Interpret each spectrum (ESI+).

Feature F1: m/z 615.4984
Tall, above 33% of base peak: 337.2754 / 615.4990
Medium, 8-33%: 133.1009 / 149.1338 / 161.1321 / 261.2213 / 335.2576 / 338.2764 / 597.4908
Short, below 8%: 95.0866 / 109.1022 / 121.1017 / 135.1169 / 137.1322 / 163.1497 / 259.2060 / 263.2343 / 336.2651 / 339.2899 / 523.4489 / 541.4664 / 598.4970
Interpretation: Ion formula probably C39H67O5+. Observed at 9.9 min.

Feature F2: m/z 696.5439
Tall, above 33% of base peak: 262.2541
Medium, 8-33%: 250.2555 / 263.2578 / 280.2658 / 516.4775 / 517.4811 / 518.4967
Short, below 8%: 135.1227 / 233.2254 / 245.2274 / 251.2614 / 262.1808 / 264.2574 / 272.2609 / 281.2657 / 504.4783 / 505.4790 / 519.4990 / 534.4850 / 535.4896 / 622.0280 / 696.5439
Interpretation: Ion C40H74NO8+, likely [M+H]+ of C40H73NO8; structure open. Likely class: Sphingolipids. (p = 0.99). Observed at 9.9 min.

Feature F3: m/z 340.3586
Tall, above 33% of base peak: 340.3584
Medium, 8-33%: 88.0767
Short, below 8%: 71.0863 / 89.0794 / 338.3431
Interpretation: Ion C22H46NO+, likely [M+H]+ of C22H45NO; structure open. (p = 0.98). Observed at 10.0 min.
Chance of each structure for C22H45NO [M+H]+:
- 4-octadecylmorpholine, CCCCCCCCCCCCCCCCCCN1CCOCC1: 0.14
- something else: 0.86

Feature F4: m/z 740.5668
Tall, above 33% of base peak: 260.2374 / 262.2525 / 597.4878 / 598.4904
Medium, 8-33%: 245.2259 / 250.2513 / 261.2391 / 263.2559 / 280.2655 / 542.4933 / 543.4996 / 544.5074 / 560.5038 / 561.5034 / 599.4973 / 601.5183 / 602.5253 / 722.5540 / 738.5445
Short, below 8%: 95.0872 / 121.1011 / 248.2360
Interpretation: Fragment formulas: 597.4878 C39H65O4+, 262.2525 C18H32N+, 260.2374 C18H30N+. Ion C42H78NO9+, likely [M+H]+ of C42H77NO9; structure open. Likely class: Sphingolipids. (p = 0.98). Observed at 10.1 min.

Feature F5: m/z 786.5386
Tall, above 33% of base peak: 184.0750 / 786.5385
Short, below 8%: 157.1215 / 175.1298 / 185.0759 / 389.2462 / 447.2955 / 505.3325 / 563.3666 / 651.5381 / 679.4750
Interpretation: Unknown. Observed at 10.1 min.

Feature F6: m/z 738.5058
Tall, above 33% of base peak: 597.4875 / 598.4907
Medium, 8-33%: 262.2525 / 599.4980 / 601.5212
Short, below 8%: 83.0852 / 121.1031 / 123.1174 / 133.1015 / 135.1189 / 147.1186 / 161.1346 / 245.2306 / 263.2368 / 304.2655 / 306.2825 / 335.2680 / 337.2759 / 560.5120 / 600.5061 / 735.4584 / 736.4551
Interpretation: [M+H]+ of PE 36:5, C41H72NO8P (rule-based lipid annotation). Sum composition; the individual chains are not resolved. Observed at 10.1 min.

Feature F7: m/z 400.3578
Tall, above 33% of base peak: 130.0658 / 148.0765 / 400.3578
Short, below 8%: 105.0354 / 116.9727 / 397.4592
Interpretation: Ion formula C27H46NO+; adduct and structure open. (p = 0.92). Observed at 10.2 min.
Chance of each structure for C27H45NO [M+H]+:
- 3-octadecylimino-1,2-dihydroinden-4-ol, CCCCCCCCCCCCCCCCCCN=C1CCc2cccc(O)c21: 0.22
- 1-octadecyl-3,4-dihydroquinolin-2-one, CCCCCCCCCCCCCCCCCCN1C(=O)CCc2ccccc21: 0.03
- something else: 0.75

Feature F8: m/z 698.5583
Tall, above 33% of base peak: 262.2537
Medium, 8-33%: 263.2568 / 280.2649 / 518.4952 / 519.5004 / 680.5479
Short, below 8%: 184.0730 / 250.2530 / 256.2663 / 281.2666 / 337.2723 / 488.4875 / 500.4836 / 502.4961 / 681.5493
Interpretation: Ion C40H76NO8+, likely [M+H]+ of C40H75NO8; structure open. Likely class: Sphingolipids. (p = 0.99). Observed at 10.2 min.

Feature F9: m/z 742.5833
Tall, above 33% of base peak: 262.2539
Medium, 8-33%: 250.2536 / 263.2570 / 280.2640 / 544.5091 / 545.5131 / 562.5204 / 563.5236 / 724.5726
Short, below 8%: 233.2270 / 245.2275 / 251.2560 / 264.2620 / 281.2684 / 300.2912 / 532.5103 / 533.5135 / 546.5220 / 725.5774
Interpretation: Main product ions: 562.5204 C36H68NO3+, 262.2539 C18H32N+. Ion C42H80NO9+, likely [M+H]+ of C42H79NO9; structure open. Likely class: Sphingolipids. (p = 1.00). Observed at 10.5 min.

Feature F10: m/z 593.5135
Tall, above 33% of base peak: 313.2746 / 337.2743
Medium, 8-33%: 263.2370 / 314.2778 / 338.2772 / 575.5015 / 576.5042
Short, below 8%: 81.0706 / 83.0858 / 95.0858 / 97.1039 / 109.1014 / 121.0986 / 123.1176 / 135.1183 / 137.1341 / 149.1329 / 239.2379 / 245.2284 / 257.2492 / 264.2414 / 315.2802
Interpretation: Ion C37H69O5+, likely [M+H]+ of C37H68O5; structure open. Likely class: Glycerolipids. (p = 1.00). Observed at 10.6 min.

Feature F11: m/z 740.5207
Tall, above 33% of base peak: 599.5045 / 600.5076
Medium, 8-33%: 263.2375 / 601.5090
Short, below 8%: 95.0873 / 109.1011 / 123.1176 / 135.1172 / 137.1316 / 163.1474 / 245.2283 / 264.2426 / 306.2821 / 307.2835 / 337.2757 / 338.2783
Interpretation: [M+H]+ of PE 36:4, C41H74NO8P (rule-based lipid annotation). Observed at 10.9 min.

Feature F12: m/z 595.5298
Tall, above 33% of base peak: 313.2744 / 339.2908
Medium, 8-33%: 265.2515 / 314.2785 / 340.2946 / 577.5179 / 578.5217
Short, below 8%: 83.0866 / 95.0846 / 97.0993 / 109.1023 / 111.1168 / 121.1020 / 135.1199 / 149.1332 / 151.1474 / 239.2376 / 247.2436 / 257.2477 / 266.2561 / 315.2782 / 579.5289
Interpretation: Ion formula probably C37H71O5+. Observed at 11.0 min.

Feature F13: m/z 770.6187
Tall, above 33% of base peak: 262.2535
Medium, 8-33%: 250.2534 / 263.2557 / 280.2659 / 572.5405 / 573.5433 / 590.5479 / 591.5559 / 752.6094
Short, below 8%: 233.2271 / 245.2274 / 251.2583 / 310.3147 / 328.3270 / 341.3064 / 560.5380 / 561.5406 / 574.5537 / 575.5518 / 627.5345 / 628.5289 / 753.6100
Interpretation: [M+H]+ of HexCer 38:2;O3, C44H83NO9. (p = 0.99). Observed at 11.1 min.

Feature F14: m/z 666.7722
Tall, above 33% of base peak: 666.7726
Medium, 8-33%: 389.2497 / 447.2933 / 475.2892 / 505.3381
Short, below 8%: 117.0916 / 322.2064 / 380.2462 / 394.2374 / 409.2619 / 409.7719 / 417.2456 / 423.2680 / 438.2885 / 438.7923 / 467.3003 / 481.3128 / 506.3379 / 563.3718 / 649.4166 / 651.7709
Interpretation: No annotation. Observed at 11.7 min.

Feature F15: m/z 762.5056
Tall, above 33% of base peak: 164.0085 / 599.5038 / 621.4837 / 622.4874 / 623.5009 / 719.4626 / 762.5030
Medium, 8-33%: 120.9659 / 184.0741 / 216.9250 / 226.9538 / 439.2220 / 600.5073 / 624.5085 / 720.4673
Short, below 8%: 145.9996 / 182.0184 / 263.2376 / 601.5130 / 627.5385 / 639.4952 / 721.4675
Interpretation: Ion formula C41H74NNaO8P+; adduct and structure open. Likely class: Glycerophospholipids. (p = 0.95). Observed at 13.1 min.

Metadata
Source given for the study: food metagenome
Mass spectrometer: maXis
Study design: Untargeted metabolomics of a plate of diverse complex foods from the Global FoodOmics project, extracted with ethanol. The runs cover many different foods with no controlled comparison, plus solvent blanks and a standard mix.
Preparation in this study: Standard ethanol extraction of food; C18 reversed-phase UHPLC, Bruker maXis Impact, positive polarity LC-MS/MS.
Method: C18 RP-UHPLC, maXis Impact, positive LC-MS/MS
Material: Cashew_nuts_roasted_assume_salted
Extract: ethanol
Study: GFOP - Food - Plate13 complex
